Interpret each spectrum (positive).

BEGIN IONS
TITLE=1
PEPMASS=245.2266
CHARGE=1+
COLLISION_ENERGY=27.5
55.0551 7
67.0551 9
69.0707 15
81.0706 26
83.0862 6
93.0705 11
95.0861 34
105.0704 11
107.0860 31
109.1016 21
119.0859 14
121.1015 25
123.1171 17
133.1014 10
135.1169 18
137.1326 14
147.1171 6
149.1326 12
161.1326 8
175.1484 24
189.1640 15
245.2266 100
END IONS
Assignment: Composition C18H29+; not identified further. (p = 1.00).
Annotated peaks: 55.0551: C4H7+; 67.0551: C5H7+; 69.0707: C5H9+; 81.0706: C6H9+; 83.0862: C6H11+; 93.0705: C7H9+; 95.0861: C7H11+; 105.0704: C8H9+; 107.0860: C8H11+; 109.1016: C8H13+; 119.0859: C9H11+; 121.1015: C9H13+; 123.1171: C9H15+; 133.1014: C10H13+; 135.1169: C10H15+; 137.1326: C10H17+; 147.1171: C11H15+ (C7H14 lost); 149.1326: C11H17+ (C7H12 lost); 161.1326: C12H17+ (C6H12 lost); 175.1484: C13H19+ (C5H10 lost); 189.1640: C14H21+ (C4H8 lost); 245.2266: precursor

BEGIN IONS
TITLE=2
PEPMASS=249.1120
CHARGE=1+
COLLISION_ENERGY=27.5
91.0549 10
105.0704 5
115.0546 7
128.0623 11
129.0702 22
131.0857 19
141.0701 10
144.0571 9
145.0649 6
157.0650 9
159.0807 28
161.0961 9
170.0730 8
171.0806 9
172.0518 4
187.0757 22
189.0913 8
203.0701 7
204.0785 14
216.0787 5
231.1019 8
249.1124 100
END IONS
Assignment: Precursor ion composition C14H17O4+; no structure assigned.
Annotated peaks: 91.0549: C7H7+; 105.0704: C8H9+; 115.0546: C9H7+; 128.0623: C10H8+•; 129.0702: C10H9+; 131.0857: C10H11+; 141.0701: C11H9+; 144.0571: C10H8O+•; 145.0649: C10H9O+; 157.0650: C11H9O+ (C3H8O3 lost); 159.0807: C11H11O+ (C3H6O3 lost); 161.0961: C11H13O+ (C3H4O3 lost); 170.0730: C12H10O+•; 171.0806: C12H11O+ (C2H6O3 lost); 172.0518: C11H8O2+•; 187.0757: C12H11O2+ (C2H6O2 lost); 189.0913: C12H13O2+ (C2H4O2 lost); 203.0701: C12H11O3+ (C2H6O lost); 204.0785: C12H12O3+•; 216.0787: C13H12O3+•; 231.1019: C14H15O3+ (H2O lost); 249.1124: precursor

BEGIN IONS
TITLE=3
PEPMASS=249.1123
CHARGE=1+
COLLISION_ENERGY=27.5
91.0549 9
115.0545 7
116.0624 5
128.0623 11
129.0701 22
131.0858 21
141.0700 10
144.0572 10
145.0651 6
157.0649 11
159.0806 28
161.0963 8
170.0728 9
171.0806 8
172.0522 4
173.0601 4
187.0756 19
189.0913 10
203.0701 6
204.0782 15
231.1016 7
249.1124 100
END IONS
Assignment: Composition C14H17O4+; not identified further. (p = 1.00).
Annotated peaks: 91.0549: C7H7+; 115.0545: C9H7+; 116.0624: C9H8+•; 128.0623: C10H8+•; 129.0701: C10H9+; 131.0858: C10H11+; 141.0700: C11H9+; 144.0572: C10H8O+•; 145.0651: C10H9O+; 157.0649: C11H9O+ (C3H8O3 lost); 159.0806: C11H11O+ (C3H6O3 lost); 161.0963: C11H13O+ (C3H4O3 lost); 170.0728: C12H10O+•; 171.0806: C12H11O+ (C2H6O3 lost); 172.0522: C11H8O2+•; 173.0601: C11H9O2+ (C3H8O2 lost); 187.0756: C12H11O2+ (C2H6O2 lost); 189.0913: C12H13O2+ (C2H4O2 lost); 203.0701: C12H11O3+ (C2H6O lost); 204.0782: C12H12O3+•; 231.1016: C14H15O3+ (H2O lost); 249.1124: precursor

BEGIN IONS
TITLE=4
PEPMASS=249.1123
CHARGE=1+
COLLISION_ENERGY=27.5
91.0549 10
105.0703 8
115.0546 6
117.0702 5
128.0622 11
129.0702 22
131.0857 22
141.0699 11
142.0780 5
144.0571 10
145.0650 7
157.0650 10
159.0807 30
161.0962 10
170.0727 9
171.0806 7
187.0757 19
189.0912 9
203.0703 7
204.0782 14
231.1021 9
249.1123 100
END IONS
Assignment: Composition C14H17O4+; not identified further. (p = 1.00).
Annotated peaks: 91.0549: C7H7+; 105.0703: C8H9+; 115.0546: C9H7+; 117.0702: C9H9+; 128.0622: C10H8+•; 129.0702: C10H9+; 131.0857: C10H11+; 141.0699: C11H9+; 142.0780: C11H10+•; 144.0571: C10H8O+•; 145.0650: C10H9O+; 157.0650: C11H9O+ (C3H8O3 lost); 159.0807: C11H11O+ (C3H6O3 lost); 161.0962: C11H13O+ (C3H4O3 lost); 170.0727: C12H10O+•; 171.0806: C12H11O+ (C2H6O3 lost); 187.0757: C12H11O2+ (C2H6O2 lost); 189.0912: C12H13O2+ (C2H4O2 lost); 203.0703: C12H11O3+ (C2H6O lost); 204.0782: C12H12O3+•; 231.1021: C14H15O3+ (H2O lost); 249.1123: precursor

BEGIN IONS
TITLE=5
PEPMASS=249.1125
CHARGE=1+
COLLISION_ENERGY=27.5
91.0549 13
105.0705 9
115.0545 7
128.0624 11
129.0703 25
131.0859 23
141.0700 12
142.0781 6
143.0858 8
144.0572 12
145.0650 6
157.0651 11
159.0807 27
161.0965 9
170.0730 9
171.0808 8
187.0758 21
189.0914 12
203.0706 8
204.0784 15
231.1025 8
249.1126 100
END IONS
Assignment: Composition C14H17O4+; not identified further. (p = 1.00).
Annotated peaks: 91.0549: C7H7+; 105.0705: C8H9+; 115.0545: C9H7+; 128.0624: C10H8+•; 129.0703: C10H9+; 131.0859: C10H11+; 141.0700: C11H9+; 142.0781: C11H10+•; 143.0858: C11H11+; 144.0572: C10H8O+•; 145.0650: C10H9O+; 157.0651: C11H9O+ (C3H8O3 lost); 159.0807: C11H11O+ (C3H6O3 lost); 161.0965: C11H13O+ (C3H4O3 lost); 170.0730: C12H10O+•; 171.0808: C12H11O+ (C2H6O3 lost); 187.0758: C12H11O2+ (C2H6O2 lost); 189.0914: C12H13O2+ (C2H4O2 lost); 203.0706: C12H11O3+ (C2H6O lost); 204.0784: C12H12O3+•; 231.1025: C14H15O3+ (H2O lost); 249.1126: precursor

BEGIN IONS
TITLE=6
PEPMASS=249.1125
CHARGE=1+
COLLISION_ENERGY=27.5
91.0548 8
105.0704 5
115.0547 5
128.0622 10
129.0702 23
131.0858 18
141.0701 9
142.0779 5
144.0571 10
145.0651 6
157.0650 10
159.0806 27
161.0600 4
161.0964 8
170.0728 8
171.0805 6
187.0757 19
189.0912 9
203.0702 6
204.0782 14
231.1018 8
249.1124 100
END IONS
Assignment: Composition C14H17O4+; not identified further. (p = 1.00).
Annotated peaks: 91.0548: C7H7+; 105.0704: C8H9+; 115.0547: C9H7+; 128.0622: C10H8+•; 129.0702: C10H9+; 131.0858: C10H11+; 141.0701: C11H9+; 142.0779: C11H10+•; 144.0571: C10H8O+•; 145.0651: C10H9O+; 157.0650: C11H9O+ (C3H8O3 lost); 159.0806: C11H11O+ (C3H6O3 lost); 161.0600: C10H9O2+ (C4H8O2 lost); 161.0964: C11H13O+ (C3H4O3 lost); 170.0728: C12H10O+•; 171.0805: C12H11O+ (C2H6O3 lost); 187.0757: C12H11O2+ (C2H6O2 lost); 189.0912: C12H13O2+ (C2H4O2 lost); 203.0702: C12H11O3+ (C2H6O lost); 204.0782: C12H12O3+•; 231.1018: C14H15O3+ (H2O lost); 249.1124: precursor

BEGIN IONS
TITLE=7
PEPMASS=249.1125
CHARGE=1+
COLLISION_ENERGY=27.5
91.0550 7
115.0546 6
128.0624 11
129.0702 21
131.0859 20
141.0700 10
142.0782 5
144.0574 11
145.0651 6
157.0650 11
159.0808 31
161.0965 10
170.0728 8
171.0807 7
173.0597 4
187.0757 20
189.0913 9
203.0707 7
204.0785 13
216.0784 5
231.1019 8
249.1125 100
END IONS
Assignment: Composition C14H17O4+; not identified further. (p = 1.00).
Annotated peaks: 91.0550: C7H7+; 115.0546: C9H7+; 128.0624: C10H8+•; 129.0702: C10H9+; 131.0859: C10H11+; 141.0700: C11H9+; 142.0782: C11H10+•; 144.0574: C10H8O+•; 145.0651: C10H9O+; 157.0650: C11H9O+ (C3H8O3 lost); 159.0808: C11H11O+ (C3H6O3 lost); 161.0965: C11H13O+ (C3H4O3 lost); 170.0728: C12H10O+•; 171.0807: C12H11O+ (C2H6O3 lost); 173.0597: C11H9O2+ (C3H8O2 lost); 187.0757: C12H11O2+ (C2H6O2 lost); 189.0913: C12H13O2+ (C2H4O2 lost); 203.0707: C12H11O3+ (C2H6O lost); 204.0785: C12H12O3+•; 216.0784: C13H12O3+•; 231.1019: C14H15O3+ (H2O lost); 249.1125: precursor

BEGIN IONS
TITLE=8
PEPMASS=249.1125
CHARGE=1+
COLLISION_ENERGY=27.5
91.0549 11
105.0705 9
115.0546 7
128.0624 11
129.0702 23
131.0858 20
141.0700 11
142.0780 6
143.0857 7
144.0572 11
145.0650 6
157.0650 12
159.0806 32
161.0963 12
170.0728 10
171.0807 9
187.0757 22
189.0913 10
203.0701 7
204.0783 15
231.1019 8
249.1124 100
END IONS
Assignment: Composition C14H17O4+; not identified further. (p = 1.00).
Annotated peaks: 91.0549: C7H7+; 105.0705: C8H9+; 115.0546: C9H7+; 128.0624: C10H8+•; 129.0702: C10H9+; 131.0858: C10H11+; 141.0700: C11H9+; 142.0780: C11H10+•; 143.0857: C11H11+; 144.0572: C10H8O+•; 145.0650: C10H9O+; 157.0650: C11H9O+ (C3H8O3 lost); 159.0806: C11H11O+ (C3H6O3 lost); 161.0963: C11H13O+ (C3H4O3 lost); 170.0728: C12H10O+•; 171.0807: C12H11O+ (C2H6O3 lost); 187.0757: C12H11O2+ (C2H6O2 lost); 189.0913: C12H13O2+ (C2H4O2 lost); 203.0701: C12H11O3+ (C2H6O lost); 204.0783: C12H12O3+•; 231.1019: C14H15O3+ (H2O lost); 249.1124: precursor

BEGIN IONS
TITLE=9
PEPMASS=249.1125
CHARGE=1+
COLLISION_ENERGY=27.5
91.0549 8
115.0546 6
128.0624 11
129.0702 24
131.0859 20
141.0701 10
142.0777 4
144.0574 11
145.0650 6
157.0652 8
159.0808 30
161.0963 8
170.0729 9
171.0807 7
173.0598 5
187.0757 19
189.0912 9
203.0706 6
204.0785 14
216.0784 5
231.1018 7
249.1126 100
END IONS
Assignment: Composition C14H17O4+; not identified further. (p = 1.00).
Annotated peaks: 91.0549: C7H7+; 115.0546: C9H7+; 128.0624: C10H8+•; 129.0702: C10H9+; 131.0859: C10H11+; 141.0701: C11H9+; 142.0777: C11H10+•; 144.0574: C10H8O+•; 145.0650: C10H9O+; 157.0652: C11H9O+ (C3H8O3 lost); 159.0808: C11H11O+ (C3H6O3 lost); 161.0963: C11H13O+ (C3H4O3 lost); 170.0729: C12H10O+•; 171.0807: C12H11O+ (C2H6O3 lost); 173.0598: C11H9O2+ (C3H8O2 lost); 187.0757: C12H11O2+ (C2H6O2 lost); 189.0912: C12H13O2+ (C2H4O2 lost); 203.0706: C12H11O3+ (C2H6O lost); 204.0785: C12H12O3+•; 216.0784: C13H12O3+•; 231.1018: C14H15O3+ (H2O lost); 249.1126: precursor

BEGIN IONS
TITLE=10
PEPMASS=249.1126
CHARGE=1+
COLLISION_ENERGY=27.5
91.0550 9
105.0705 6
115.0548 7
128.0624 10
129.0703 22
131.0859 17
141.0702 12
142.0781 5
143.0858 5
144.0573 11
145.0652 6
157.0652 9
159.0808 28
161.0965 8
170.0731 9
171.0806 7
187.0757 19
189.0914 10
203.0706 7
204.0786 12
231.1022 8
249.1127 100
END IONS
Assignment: Composition C14H17O4+; not identified further. (p = 1.00).
Annotated peaks: 91.0550: C7H7+; 105.0705: C8H9+; 115.0548: C9H7+; 128.0624: C10H8+•; 129.0703: C10H9+; 131.0859: C10H11+; 141.0702: C11H9+; 142.0781: C11H10+•; 143.0858: C11H11+; 144.0573: C10H8O+•; 145.0652: C10H9O+; 157.0652: C11H9O+ (C3H8O3 lost); 159.0808: C11H11O+ (C3H6O3 lost); 161.0965: C11H13O+ (C3H4O3 lost); 170.0731: C12H10O+•; 171.0806: C12H11O+ (C2H6O3 lost); 187.0757: C12H11O2+ (C2H6O2 lost); 189.0914: C12H13O2+ (C2H4O2 lost); 203.0706: C12H11O3+ (C2H6O lost); 204.0786: C12H12O3+•; 231.1022: C14H15O3+ (H2O lost); 249.1127: precursor

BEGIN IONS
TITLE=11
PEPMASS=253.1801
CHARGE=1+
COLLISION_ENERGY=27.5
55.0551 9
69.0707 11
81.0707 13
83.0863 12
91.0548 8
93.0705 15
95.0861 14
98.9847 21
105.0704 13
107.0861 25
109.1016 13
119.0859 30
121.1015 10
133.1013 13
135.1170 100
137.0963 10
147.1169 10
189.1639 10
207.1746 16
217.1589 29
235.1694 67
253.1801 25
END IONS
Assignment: Ion C15H25O3+, likely [M+H]+ of C15H24O3; structure open. (p = 0.84).
Annotated peaks: 55.0551: C4H7+; 69.0707: C5H9+; 81.0707: C6H9+; 83.0863: C6H11+; 91.0548: C7H7+; 93.0705: C7H9+; 95.0861: C7H11+; 105.0704: C8H9+; 107.0861: C8H11+; 109.1016: C8H13+; 119.0859: C9H11+; 121.1015: C9H13+; 133.1013: C10H13+; 135.1170: C10H15+; 137.0963: C9H13O+; 147.1169: C11H15+; 189.1639: C14H21+ (CH2O2 + H2O lost); 207.1746: C14H23O+ (CH2O2 lost); 217.1589: C15H21O+ (2 H2O lost); 235.1694: C15H23O2+ (H2O lost); 253.1801: precursor

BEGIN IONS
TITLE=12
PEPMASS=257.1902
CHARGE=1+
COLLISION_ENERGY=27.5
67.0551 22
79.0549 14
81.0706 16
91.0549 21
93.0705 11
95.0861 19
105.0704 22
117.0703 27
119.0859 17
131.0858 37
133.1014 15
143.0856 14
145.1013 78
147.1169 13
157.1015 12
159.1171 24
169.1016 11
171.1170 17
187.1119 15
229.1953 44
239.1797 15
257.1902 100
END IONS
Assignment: Composition C18H25O+; not identified further. (p = 1.00).
Annotated peaks: 67.0551: C5H7+; 79.0549: C6H7+; 81.0706: C6H9+; 91.0549: C7H7+; 93.0705: C7H9+; 95.0861: C7H11+; 105.0704: C8H9+; 117.0703: C9H9+; 119.0859: C9H11+; 131.0858: C10H11+; 133.1014: C10H13+; 143.0856: C11H11+; 145.1013: C11H13+; 147.1169: C11H15+; 157.1015: C12H13+; 159.1171: C12H15+ (C6H10O lost); 169.1016: C13H13+ (C5H12O lost); 171.1170: C13H15+ (C5H10O lost); 187.1119: C13H15O+ (C5H10 lost); 229.1953: C17H25+ (CO lost); 239.1797: C18H23+ (H2O lost); 257.1902: precursor

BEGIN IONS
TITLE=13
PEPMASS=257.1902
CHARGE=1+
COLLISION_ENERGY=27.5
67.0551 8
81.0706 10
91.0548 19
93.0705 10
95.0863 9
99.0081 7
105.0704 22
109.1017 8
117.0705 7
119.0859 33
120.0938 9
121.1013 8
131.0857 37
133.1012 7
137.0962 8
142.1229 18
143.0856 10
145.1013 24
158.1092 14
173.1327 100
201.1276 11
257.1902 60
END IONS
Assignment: Composition C18H25O+; not identified further. (p = 1.00).
Annotated peaks: 67.0551: C5H7+; 81.0706: C6H9+; 91.0548: C7H7+; 93.0705: C7H9+; 95.0863: C7H11+; 105.0704: C8H9+; 109.1017: C8H13+; 117.0705: C9H9+; 119.0859: C9H11+; 121.1013: C9H13+; 131.0857: C10H11+; 133.1012: C10H13+; 137.0962: C9H13O+; 143.0856: C11H11+; 145.1013: C11H13+; 158.1092: C12H14+•; 173.1327: C13H17+ (C5H8O lost); 201.1276: C14H17O+ (C4H8 lost); 257.1902: precursor

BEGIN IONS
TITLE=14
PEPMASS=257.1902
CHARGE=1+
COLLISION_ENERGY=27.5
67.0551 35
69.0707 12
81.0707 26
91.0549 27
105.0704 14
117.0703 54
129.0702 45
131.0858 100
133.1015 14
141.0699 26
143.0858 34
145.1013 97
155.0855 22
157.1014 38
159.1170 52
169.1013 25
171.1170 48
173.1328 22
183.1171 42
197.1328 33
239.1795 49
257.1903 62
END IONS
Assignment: Composition C18H25O+; not identified further. (p = 1.00).
Annotated peaks: 67.0551: C5H7+; 69.0707: C5H9+; 81.0707: C6H9+; 91.0549: C7H7+; 105.0704: C8H9+; 117.0703: C9H9+; 129.0702: C10H9+; 131.0858: C10H11+; 133.1015: C10H13+; 141.0699: C11H9+; 143.0858: C11H11+; 145.1013: C11H13+; 155.0855: C12H11+; 157.1014: C12H13+; 159.1170: C12H15+ (C6H10O lost); 169.1013: C13H13+ (C5H12O lost); 171.1170: C13H15+ (C5H10O lost); 173.1328: C13H17+ (C5H8O lost); 183.1171: C14H15+ (C4H10O lost); 197.1328: C15H17+ (C3H8O lost); 239.1795: C18H23+ (H2O lost); 257.1903: precursor

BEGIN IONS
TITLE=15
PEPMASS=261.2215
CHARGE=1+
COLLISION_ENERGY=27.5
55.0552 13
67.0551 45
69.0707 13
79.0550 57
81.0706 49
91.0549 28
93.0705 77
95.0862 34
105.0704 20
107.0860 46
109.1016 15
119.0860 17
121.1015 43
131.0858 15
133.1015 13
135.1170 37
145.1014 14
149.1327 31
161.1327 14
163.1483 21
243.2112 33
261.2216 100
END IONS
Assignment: Composition C18H29O+; not identified further. (p = 1.00).
Annotated peaks: 55.0552: C4H7+; 67.0551: C5H7+; 69.0707: C5H9+; 79.0550: C6H7+; 81.0706: C6H9+; 91.0549: C7H7+; 93.0705: C7H9+; 95.0862: C7H11+; 105.0704: C8H9+; 107.0860: C8H11+; 109.1016: C8H13+; 119.0860: C9H11+; 121.1015: C9H13+; 131.0858: C10H11+; 133.1015: C10H13+; 135.1170: C10H15+; 145.1014: C11H13+; 149.1327: C11H17+; 161.1327: C12H17+; 163.1483: C12H19+ (C6H10O lost); 243.2112: C18H27+ (H2O lost); 261.2216: precursor

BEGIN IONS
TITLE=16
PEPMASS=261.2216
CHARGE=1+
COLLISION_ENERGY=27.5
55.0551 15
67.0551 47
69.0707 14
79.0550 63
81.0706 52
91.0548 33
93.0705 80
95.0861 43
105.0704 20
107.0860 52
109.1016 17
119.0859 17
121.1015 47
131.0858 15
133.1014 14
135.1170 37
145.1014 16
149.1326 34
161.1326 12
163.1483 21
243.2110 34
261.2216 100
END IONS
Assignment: Composition C18H29O+; not identified further. (p = 1.00).
Annotated peaks: 55.0551: C4H7+; 67.0551: C5H7+; 69.0707: C5H9+; 79.0550: C6H7+; 81.0706: C6H9+; 91.0548: C7H7+; 93.0705: C7H9+; 95.0861: C7H11+; 105.0704: C8H9+; 107.0860: C8H11+; 109.1016: C8H13+; 119.0859: C9H11+; 121.1015: C9H13+; 131.0858: C10H11+; 133.1014: C10H13+; 135.1170: C10H15+; 145.1014: C11H13+; 149.1326: C11H17+; 161.1326: C12H17+; 163.1483: C12H19+ (C6H10O lost); 243.2110: C18H27+ (H2O lost); 261.2216: precursor

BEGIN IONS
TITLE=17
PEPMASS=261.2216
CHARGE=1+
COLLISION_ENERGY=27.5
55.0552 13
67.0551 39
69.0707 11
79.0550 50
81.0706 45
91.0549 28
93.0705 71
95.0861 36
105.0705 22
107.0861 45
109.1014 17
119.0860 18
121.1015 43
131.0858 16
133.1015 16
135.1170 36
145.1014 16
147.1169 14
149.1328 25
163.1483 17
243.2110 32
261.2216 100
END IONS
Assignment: Composition C18H29O+; not identified further. (p = 1.00).
Annotated peaks: 55.0552: C4H7+; 67.0551: C5H7+; 69.0707: C5H9+; 79.0550: C6H7+; 81.0706: C6H9+; 91.0549: C7H7+; 93.0705: C7H9+; 95.0861: C7H11+; 105.0705: C8H9+; 107.0861: C8H11+; 109.1014: C8H13+; 119.0860: C9H11+; 121.1015: C9H13+; 131.0858: C10H11+; 133.1015: C10H13+; 135.1170: C10H15+; 145.1014: C11H13+; 147.1169: C11H15+; 149.1328: C11H17+; 163.1483: C12H19+ (C6H10O lost); 243.2110: C18H27+ (H2O lost); 261.2216: precursor

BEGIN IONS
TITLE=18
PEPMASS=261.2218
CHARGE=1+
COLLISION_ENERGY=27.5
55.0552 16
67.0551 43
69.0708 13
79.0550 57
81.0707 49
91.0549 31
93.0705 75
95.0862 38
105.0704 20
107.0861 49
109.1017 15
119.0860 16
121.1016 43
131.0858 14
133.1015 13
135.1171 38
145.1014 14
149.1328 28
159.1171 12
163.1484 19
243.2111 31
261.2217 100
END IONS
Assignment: Composition C18H29O+; not identified further. (p = 1.00).
Annotated peaks: 55.0552: C4H7+; 67.0551: C5H7+; 69.0708: C5H9+; 79.0550: C6H7+; 81.0707: C6H9+; 91.0549: C7H7+; 93.0705: C7H9+; 95.0862: C7H11+; 105.0704: C8H9+; 107.0861: C8H11+; 109.1017: C8H13+; 119.0860: C9H11+; 121.1016: C9H13+; 131.0858: C10H11+; 133.1015: C10H13+; 135.1171: C10H15+; 145.1014: C11H13+; 149.1328: C11H17+; 159.1171: C12H15+; 163.1484: C12H19+ (C6H10O lost); 243.2111: C18H27+ (H2O lost); 261.2217: precursor

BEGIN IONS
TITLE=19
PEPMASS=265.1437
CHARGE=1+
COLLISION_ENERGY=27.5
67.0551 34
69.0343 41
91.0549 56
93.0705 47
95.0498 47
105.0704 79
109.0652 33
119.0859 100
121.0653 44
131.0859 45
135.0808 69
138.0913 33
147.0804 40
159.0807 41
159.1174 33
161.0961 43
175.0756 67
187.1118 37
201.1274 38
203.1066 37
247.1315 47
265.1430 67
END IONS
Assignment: Formula C15H20O4 ([M+H]+), rings plus double bonds: 6. No structure assigned.
Annotated peaks: 67.0551: C5H7+; 69.0343: C4H5O+; 91.0549: C7H7+; 93.0705: C7H9+; 95.0498: C6H7O+; 105.0704: C8H9+; 109.0652: C7H9O+; 119.0859: C9H11+; 121.0653: C8H9O+; 131.0859: C10H11+; 135.0808: C9H11O+; 147.0804: C10H11O+; 159.0807: C11H11O+; 159.1174: C12H15+; 161.0961: C11H13O+; 175.0756: C11H11O2+ (C4H10O2 lost); 187.1118: C13H15O+ (C2H6O3 lost); 201.1274: C14H17O+ (CH2O2 + H2O lost); 203.1066: C13H15O2+ (C2H6O2 lost); 265.1430: precursor

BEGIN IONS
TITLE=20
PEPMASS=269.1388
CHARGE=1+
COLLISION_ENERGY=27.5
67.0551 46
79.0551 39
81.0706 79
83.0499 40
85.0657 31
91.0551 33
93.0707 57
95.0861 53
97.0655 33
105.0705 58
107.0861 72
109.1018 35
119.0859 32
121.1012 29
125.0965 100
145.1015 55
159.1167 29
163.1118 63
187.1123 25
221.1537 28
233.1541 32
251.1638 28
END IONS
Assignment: Composition C14H21O5+; not identified further. (p = 1.00).
Annotated peaks: 67.0551: C5H7+; 79.0551: C6H7+; 81.0706: C6H9+; 83.0499: C5H7O+; 85.0657: C5H9O+; 91.0551: C7H7+; 93.0707: C7H9+; 95.0861: C7H11+; 97.0655: C6H9O+; 105.0705: C8H9+; 107.0861: C8H11+; 109.1018: C8H13+; 119.0859: C9H11+; 121.1012: C9H13+; 125.0965: C8H13O+; 145.1015: C11H13+; 159.1167: C12H15+; 163.1118: C11H15O+; 187.1123: C13H15O+ (CH6O4 lost)

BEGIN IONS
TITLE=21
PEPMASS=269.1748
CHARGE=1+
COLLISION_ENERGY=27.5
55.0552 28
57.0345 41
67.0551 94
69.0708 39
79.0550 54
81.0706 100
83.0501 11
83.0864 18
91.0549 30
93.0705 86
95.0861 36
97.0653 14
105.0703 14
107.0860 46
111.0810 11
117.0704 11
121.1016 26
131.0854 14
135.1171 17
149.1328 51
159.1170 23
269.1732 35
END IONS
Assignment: Composition C15H25O4+; not identified further. (p = 1.00).
Annotated peaks: 55.0552: C4H7+; 57.0345: C3H5O+; 67.0551: C5H7+; 69.0708: C5H9+; 79.0550: C6H7+; 81.0706: C6H9+; 83.0501: C5H7O+; 83.0864: C6H11+; 91.0549: C7H7+; 93.0705: C7H9+; 95.0861: C7H11+; 97.0653: C6H9O+; 105.0703: C8H9+; 107.0860: C8H11+; 111.0810: C7H11O+; 117.0704: C9H9+; 121.1016: C9H13+; 131.0854: C10H11+; 135.1171: C10H15+; 149.1328: C11H17+; 159.1170: C12H15+; 269.1732: precursor

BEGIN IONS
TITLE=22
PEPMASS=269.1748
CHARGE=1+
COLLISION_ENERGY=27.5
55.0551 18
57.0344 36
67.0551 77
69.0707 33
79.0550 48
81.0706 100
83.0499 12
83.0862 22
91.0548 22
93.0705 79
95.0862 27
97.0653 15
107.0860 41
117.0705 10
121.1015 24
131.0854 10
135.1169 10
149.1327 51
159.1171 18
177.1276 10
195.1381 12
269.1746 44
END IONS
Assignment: Composition C15H25O4+; not identified further. (p = 1.00).
Annotated peaks: 55.0551: C4H7+; 57.0344: C3H5O+; 67.0551: C5H7+; 69.0707: C5H9+; 79.0550: C6H7+; 81.0706: C6H9+; 83.0499: C5H7O+; 83.0862: C6H11+; 91.0548: C7H7+; 93.0705: C7H9+; 95.0862: C7H11+; 97.0653: C6H9O+; 107.0860: C8H11+; 117.0705: C9H9+; 121.1015: C9H13+; 131.0854: C10H11+; 135.1169: C10H15+; 149.1327: C11H17+; 159.1171: C12H15+; 177.1276: C12H17O+ (C3H8O3 lost); 195.1381: C12H19O2+ (C3H6O2 lost); 269.1746: precursor

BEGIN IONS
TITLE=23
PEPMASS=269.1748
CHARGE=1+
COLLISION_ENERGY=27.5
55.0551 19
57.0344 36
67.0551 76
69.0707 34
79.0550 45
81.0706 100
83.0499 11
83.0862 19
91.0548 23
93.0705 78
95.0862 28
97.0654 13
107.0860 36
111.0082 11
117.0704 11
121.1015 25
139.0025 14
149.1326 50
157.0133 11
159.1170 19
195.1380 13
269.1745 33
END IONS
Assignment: Composition C15H25O4+; not identified further. (p = 1.00).
Annotated peaks: 55.0551: C4H7+; 57.0344: C3H5O+; 67.0551: C5H7+; 69.0707: C5H9+; 79.0550: C6H7+; 81.0706: C6H9+; 83.0499: C5H7O+; 83.0862: C6H11+; 91.0548: C7H7+; 93.0705: C7H9+; 95.0862: C7H11+; 97.0654: C6H9O+; 107.0860: C8H11+; 111.0082: C5H3O3+; 117.0704: C9H9+; 121.1015: C9H13+; 149.1326: C11H17+; 159.1170: C12H15+; 195.1380: C12H19O2+ (C3H6O2 lost); 269.1745: precursor

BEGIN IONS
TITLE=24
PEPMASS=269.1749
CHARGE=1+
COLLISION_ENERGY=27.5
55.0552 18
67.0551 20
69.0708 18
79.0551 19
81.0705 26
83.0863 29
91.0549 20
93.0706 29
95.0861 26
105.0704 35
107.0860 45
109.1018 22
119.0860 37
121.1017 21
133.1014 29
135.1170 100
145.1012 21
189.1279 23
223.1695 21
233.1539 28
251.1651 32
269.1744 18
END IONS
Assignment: Composition C15H25O4+; not identified further. (p = 1.00).
Annotated peaks: 55.0552: C4H7+; 67.0551: C5H7+; 69.0708: C5H9+; 79.0551: C6H7+; 81.0705: C6H9+; 83.0863: C6H11+; 91.0549: C7H7+; 93.0706: C7H9+; 95.0861: C7H11+; 105.0704: C8H9+; 107.0860: C8H11+; 109.1018: C8H13+; 119.0860: C9H11+; 121.1017: C9H13+; 133.1014: C10H13+; 135.1170: C10H15+; 145.1012: C11H13+; 189.1279: C13H17O+ (C2H8O3 lost); 223.1695: C14H23O2+ (CH2O2 lost); 233.1539: C15H21O2+ (2 H2O lost); 251.1651: C15H23O3+ (H2O lost); 269.1744: precursor

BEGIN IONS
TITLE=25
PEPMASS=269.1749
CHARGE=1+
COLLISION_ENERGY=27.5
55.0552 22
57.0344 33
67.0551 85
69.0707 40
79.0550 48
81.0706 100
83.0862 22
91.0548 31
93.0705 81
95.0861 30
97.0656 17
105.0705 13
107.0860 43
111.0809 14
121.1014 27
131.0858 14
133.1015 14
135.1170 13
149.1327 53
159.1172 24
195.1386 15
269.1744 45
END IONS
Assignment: Composition C15H25O4+; not identified further. (p = 1.00).
Annotated peaks: 55.0552: C4H7+; 57.0344: C3H5O+; 67.0551: C5H7+; 69.0707: C5H9+; 79.0550: C6H7+; 81.0706: C6H9+; 83.0862: C6H11+; 91.0548: C7H7+; 93.0705: C7H9+; 95.0861: C7H11+; 97.0656: C6H9O+; 105.0705: C8H9+; 107.0860: C8H11+; 111.0809: C7H11O+; 121.1014: C9H13+; 131.0858: C10H11+; 133.1015: C10H13+; 135.1170: C10H15+; 149.1327: C11H17+; 159.1172: C12H15+; 195.1386: C12H19O2+ (C3H6O2 lost); 269.1744: precursor

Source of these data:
Source given for the study: Euonymus alatus
Instrument: Q Exactive
Project: Reference metabolome of Euonymus alatus, several tissues, redundant spectra removed
